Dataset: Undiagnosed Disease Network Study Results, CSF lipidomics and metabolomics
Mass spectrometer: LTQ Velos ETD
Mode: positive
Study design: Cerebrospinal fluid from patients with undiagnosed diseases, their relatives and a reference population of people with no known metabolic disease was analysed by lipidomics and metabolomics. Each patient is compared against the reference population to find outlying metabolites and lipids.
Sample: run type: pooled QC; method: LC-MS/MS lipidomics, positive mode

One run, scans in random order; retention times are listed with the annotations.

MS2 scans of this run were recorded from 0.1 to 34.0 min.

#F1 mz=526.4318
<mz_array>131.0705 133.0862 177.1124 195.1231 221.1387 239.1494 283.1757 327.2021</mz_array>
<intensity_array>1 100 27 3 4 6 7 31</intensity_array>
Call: Likely formula C27H56O8 ([M+NH4]+, ion C27H60NO8+). Class: Organooxygen compounds. (p = 0.98). Retention 452 s.
Ranked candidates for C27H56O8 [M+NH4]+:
- 0.17 CCCCCCCCCCCCCOCCOCCOCCOCCOCCOCCOCCO
- 0.09 CCCCCCCCCCCC(C)OCCOCCOCCOCCOCCOCCOCCO (in silico)
- 0.74 not listed
Fragment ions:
- 327.2021 = C14H31O8+
- 283.1757 = C12H27O7+
- 239.1494 = C10H23O6+

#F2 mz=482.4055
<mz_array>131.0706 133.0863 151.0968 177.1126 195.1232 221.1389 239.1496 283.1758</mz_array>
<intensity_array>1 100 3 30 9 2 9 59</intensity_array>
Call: Likely formula C25H52O7 ([M+NH4]+, ion C25H56NO7+). (p = 0.90). Retention 460 s.
Ranked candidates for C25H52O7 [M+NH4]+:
- 0.24 CCCCCCCCCCCCCOCCOCCOCCOCCOCCOCCO
- 0.08 CCCCCCCCCCCC(C)OCCOCCOCCOCCOCCOCCO (in silico)
- 0.68 not listed
Fragment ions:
- 283.1758 = C12H27O7+
- 239.1496 = C10H23O6+
- 195.1232 = C8H19O5+

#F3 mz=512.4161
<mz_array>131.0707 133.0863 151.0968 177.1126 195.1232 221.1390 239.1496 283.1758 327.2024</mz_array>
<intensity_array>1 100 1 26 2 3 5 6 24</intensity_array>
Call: Likely formula C26H54O8 ([M+NH4]+, ion C26H58NO8+). (p = 0.96). Retention 416 s.
Ranked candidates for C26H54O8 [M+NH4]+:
- 0.38 Dodecylheptaglycol, CCCCCCCCCCCCOCCOCCOCCOCCOCCOCCOCCO
- 0.04 CCCCCCCCCCC(C)OCCOCCOCCOCCOCCOCCOCCO (in silico)
- 0.04 CCCCCCCC(CCCC)OCCOCCOCCOCCOCCOCCOCCO
- 0.54 not listed
Fragment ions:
- 327.2024 = C14H31O8+
- 283.1758 = C12H27O7+
- 239.1496 = C10H23O6+
- 177.1126 = C8H17O4+
- 133.0863 = C6H13O3+

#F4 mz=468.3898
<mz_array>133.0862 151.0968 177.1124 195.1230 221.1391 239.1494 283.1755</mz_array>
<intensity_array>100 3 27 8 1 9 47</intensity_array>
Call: Likely formula C24H50O7 ([M+NH4]+, ion C24H54NO7+). Class: Organooxygen compounds. (p = 0.96). Retention 424 s.
Ranked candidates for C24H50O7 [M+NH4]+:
- 0.30 Hexaethylene glycol monododecyl ether, CCCCCCCCCCCCOCCOCCOCCOCCOCCOCCO
- 0.07 CCCCCCCCCCC(C)OCCOCCOCCOCCOCCOCCO (in silico)
- 0.07 CC(C)CC(C)CC(CC(C)C)OCCOCCOCCOCCOCCOCCO
- 0.56 not listed
Fragment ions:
- 283.1755 = C12H27O7+
- 239.1494 = C10H23O6+
- 195.1230 = C8H19O5+

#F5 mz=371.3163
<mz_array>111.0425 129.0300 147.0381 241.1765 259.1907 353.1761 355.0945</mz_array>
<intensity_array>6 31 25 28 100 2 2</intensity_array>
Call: Likely formula C22H42O4 ([M+H]+, ion C22H43O4+). (p = 0.93). Retention 711 s.
Ranked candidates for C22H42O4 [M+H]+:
- 0.37 Di(2-ethylhexyl) adipate, CCCCC(CC)COC(=O)CCCCC(=O)OCC(CC)CCCC
- 0.15 Dioctyl adipate, CCCCCCCCOC(=O)CCCCC(=O)OCCCCCCCC
- 0.48 not listed
Fragment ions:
- 259.1907 = C14H27O4+

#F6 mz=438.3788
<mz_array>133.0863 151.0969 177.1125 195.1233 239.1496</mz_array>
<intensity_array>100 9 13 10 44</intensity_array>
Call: Likely formula C23H48O6 ([M+NH4]+, ion C23H52NO6+). Class: Organooxygen compounds. (p = 0.98). Retention 475 s.
Ranked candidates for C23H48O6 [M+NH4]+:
- 0.14 CCCCCCCCCCCC(C)OCCOCCOCCOCCOCCO (in silico)
- 0.10 2-[2-[2-[2-(2-tridecoxyethoxy)ethoxy]ethoxy]ethoxy]ethanol, CCCCCCCCCCCCCOCCOCCOCCOCCOCCO
- 0.76 not listed
Fragment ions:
- 239.1496 = C10H23O6+
- 195.1233 = C8H19O5+
- 151.0969 = C6H15O4+

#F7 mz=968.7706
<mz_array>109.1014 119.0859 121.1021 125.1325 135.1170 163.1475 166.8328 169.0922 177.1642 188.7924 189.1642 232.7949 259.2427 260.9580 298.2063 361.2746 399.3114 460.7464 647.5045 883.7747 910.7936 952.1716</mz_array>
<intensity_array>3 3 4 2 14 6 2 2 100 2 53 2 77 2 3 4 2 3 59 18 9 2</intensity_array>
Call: Lipid: TG 60:12 (C63H98O6, [M+NH4]+). Retention 1707 s.
Fragment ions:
- 647.5045 = C43H67O4+
- 259.2427 = C19H31+
- 189.1642 = C14H21+
- 177.1642 = C13H21+
- 163.1475 = C12H19+
- 135.1170 = C10H15+
- 121.1021 = C9H13+

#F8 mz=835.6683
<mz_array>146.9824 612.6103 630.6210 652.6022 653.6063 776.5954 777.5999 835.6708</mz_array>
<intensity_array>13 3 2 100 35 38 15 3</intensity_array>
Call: Likely formula C47H93N2O6P ([M+Na]+, ion C47H93N2NaO6P+). (p = 0.95). Retention 1381 s.
Fragment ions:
- 835.6708 = C47H93N2NaO6P+ precursor
- 776.5954 = C44H84NNaO6P+
- 146.9824 = C2H5NaO4P+

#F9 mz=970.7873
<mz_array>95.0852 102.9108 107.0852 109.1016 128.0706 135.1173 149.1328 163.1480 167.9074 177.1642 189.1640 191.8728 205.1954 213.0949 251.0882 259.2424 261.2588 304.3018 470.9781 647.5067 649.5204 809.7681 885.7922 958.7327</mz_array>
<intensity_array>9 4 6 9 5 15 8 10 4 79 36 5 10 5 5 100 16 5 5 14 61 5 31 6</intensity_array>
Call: Ion formula C63H104NO6+; adduct and structure open. (p = 0.92). Retention 1745 s.
Fragment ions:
- 885.7922 = C60H103NO3+•
- 649.5204 = C43H69O4+
- 647.5067 = C43H67O4+
- 261.2588 = C19H33+
- 259.2424 = C19H31+
- 205.1954 = C15H25+
- 189.1640 = C14H21+
- 177.1642 = C13H21+
- 163.1480 = C12H19+
- 149.1328 = C11H17+
- 135.1173 = C10H15+
- 109.1016 = C8H13+
- 107.0852 = C8H11+
- 95.0852 = C7H11+

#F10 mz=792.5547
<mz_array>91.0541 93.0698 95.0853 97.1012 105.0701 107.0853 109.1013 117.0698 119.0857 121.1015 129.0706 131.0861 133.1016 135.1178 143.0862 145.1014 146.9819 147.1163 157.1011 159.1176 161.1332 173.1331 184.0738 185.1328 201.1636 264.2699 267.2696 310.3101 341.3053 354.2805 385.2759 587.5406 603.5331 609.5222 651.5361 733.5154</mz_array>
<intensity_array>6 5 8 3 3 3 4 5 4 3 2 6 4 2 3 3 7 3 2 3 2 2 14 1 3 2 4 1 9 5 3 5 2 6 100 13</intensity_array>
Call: Ion formula C45H79NO8P+; adduct and structure open. Class: Glycerophospholipids. (p = 0.99). Retention 1237 s.
Fragment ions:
- 733.5154 = C43H74O7P+
- 651.5361 = C43H71O4+
- 587.5406 = C39H71O3+
- 354.2805 = C24H36NO+
- 341.3053 = C21H41O3+
- 184.0738 = C5H15NO4P+
- 131.0861 = C10H11+
- 119.0857 = C9H11+
- 117.0698 = C9H9+
- 109.1013 = C8H13+
- 95.0853 = C7H11+
- 93.0698 = C7H9+
- 91.0541 = C7H7+

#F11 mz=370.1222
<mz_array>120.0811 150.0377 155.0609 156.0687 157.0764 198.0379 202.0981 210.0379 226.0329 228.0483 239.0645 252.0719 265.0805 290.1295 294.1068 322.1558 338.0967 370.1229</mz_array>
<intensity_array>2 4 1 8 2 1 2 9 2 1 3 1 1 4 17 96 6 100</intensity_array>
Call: Best formula C19H19N3O3S as [M+H]+; not identified further. Retention 196 s.
Fragment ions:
- 370.1229 = C19H20N3O3S+ precursor
- 338.0967 = C18H16N3O2S+
- 322.1558 = C19H20N3O2+
- 294.1068 = C17H16N3S+
- 290.1295 = C18H16N3O+
- 210.0379 = C13H8NS+
- 150.0377 = C8H8NS+

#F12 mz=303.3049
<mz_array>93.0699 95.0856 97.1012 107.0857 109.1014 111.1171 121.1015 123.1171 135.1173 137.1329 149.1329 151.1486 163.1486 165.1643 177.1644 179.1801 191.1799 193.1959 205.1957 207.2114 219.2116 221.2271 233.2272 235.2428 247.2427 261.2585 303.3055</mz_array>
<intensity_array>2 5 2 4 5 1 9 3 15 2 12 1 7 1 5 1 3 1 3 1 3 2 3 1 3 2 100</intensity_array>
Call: Ion formula C22H39+; adduct and structure open. (p = 1.00). Retention 826 s.
Fragment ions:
- 303.3055 = C22H39+ precursor
- 261.2585 = C19H33+
- 247.2427 = C18H31+
- 233.2272 = C17H29+
- 221.2271 = C16H29+
- 219.2116 = C16H27+
- 207.2114 = C15H27+
- 205.1957 = C15H25+
- 193.1959 = C14H25+
- 191.1799 = C14H23+
- 179.1801 = C13H23+
- 177.1644 = C13H21+
- 165.1643 = C12H21+
- 163.1486 = C12H19+
- 151.1486 = C11H19+
- 149.1329 = C11H17+
- 137.1329 = C10H17+
- 135.1173 = C10H15+
- 123.1171 = C9H15+
- 121.1015 = C9H13+
- 111.1171 = C8H15+
- 109.1014 = C8H13+
- 107.0857 = C8H11+
- 97.1012 = C7H13+
- 95.0856 = C7H11+
- 93.0699 = C7H9+

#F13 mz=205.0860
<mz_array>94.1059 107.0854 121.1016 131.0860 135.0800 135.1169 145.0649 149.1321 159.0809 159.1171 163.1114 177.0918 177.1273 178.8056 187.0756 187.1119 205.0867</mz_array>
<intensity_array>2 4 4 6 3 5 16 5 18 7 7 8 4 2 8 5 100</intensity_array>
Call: Ion formula C12H13O3+; adduct and structure open. (p = 0.99). Retention 1427 s.
Ranked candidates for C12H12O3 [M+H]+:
- 0.07 CC12CC(=O)OC(Cc3ccccc31)O2
- 0.03 7-hydroxy-4,7-dimethylcyclohepta[b]pyran-2-one, Cc1cc(=O)oc2c1C=CC(C)(O)C=C2
- 0.90 not listed
Fragment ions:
- 205.0867 = C12H13O3+ precursor
- 187.0756 = C12H11O2+
- 177.0918 = C11H13O2+
- 159.0809 = C11H11O+
- 145.0649 = C10H9O+
- 135.0800 = C9H11O+
- 131.0860 = C10H11+
- 121.1016 = C9H13+
- 107.0854 = C8H11+
